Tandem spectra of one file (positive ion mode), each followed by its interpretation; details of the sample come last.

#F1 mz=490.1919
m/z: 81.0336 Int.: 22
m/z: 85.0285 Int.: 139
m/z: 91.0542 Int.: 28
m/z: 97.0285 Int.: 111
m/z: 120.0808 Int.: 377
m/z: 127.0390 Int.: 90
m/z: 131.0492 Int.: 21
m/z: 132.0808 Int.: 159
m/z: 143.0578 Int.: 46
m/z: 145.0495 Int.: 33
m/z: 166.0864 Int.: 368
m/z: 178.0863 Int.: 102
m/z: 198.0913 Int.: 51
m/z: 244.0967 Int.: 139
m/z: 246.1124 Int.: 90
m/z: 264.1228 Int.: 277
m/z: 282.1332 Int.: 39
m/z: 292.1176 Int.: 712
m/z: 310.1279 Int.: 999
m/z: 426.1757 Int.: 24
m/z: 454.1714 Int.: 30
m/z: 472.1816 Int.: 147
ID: Likely formula C21H31NO12 ([M+H]+, ion C21H32NO12+). Likely class: Carboxylic acids and derivatives. Estimated probability 0.97. tR 0.5 min.
Chance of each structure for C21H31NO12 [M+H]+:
  O=C(O)C(Cc1ccccc1)NCC1(O)OCC(O)C(OC2OC(CO)C(O)C(O)C2O)C1O (24%)
  O=C(O)C(Cc1ccccc1)NCC1(O)OC(CO)C(OC2OC(CO)C(O)C(O)C2O)C1O (in silico) (6%)
  other (70%)

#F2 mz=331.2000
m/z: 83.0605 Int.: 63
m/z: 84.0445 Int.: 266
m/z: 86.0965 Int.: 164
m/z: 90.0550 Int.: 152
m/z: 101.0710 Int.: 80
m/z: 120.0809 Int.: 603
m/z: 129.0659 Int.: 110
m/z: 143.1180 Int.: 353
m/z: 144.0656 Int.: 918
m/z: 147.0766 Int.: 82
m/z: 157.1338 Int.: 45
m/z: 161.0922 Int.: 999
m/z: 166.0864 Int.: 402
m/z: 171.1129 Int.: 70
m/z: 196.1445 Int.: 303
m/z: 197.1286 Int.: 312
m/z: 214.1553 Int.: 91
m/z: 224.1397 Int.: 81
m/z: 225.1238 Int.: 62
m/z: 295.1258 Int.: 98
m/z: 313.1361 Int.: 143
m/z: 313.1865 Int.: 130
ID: Fragment formulas: 166.0864 C9H12NO2+, 161.0922 C6H13N2O3+, 144.0656 C6H10NO3+, 120.0809 C8H10N+. Likely formula C14H26N4O5 ([M+H]+, ion C14H27N4O5+). Estimated probability 0.96. tR 0.6 min.

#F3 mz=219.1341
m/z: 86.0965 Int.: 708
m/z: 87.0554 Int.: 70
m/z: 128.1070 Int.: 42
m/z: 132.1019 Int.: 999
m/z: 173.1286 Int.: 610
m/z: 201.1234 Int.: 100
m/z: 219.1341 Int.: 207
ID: Losses: C3H5NO2 (a serine residue) to 132.1019. Marker ions: 86.0965 leucine/isoleucine immonium. Neutral formula C9H18N2O4 ([M+H]+); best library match Serylleucine, SMILES CC(C)CC(NC(=O)C(N)CO)C(=O)O. Regioisomers cannot be ruled out by MS2. Compound class: Organic acids and derivatives > Carboxylic acids and derivatives. tR 0.6 min.

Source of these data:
Organism or sample type: Zea mays, Bacillus subtilis
MS platform: Q-Exactive
Preparation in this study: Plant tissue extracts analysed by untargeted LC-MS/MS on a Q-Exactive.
Run details: time: time point T2; material: seed
Title: Corn Time Laps II
Tags: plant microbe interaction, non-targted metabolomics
